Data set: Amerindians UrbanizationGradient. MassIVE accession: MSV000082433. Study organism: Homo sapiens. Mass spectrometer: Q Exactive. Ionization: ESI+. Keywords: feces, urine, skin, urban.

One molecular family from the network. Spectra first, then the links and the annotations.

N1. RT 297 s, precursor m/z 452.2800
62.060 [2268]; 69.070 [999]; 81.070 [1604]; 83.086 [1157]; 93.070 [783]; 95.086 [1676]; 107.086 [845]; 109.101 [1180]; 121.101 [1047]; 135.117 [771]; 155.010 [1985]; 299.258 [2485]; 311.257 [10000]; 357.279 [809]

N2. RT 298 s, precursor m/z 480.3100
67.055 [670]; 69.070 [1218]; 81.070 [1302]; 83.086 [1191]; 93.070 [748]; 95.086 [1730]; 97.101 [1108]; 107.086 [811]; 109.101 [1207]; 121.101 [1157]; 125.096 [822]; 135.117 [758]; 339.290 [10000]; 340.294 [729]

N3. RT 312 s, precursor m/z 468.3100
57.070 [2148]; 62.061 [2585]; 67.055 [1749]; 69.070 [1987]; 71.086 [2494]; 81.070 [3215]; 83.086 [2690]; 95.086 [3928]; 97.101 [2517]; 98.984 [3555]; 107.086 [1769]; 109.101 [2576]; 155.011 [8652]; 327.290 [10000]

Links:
N2 = N1 +C2H4 (28.030)
N3 = N1 +CH4 (16.030)

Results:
N2: lysophosphatidylethanolamine; LPE 18:1; C23H46NO7P; [M+H]+.
N1: Level 3: C21H42NO7P | [M+H]+ | LPE 16:1 or isomer. The chain is known only by its carbons and double bonds.
N3: LPE 17:0, C22H46NO7P, [M+H]+; lysophosphatidylethanolamine by its class-specific fragments. Branching and the place of the chain on the backbone are not determined.
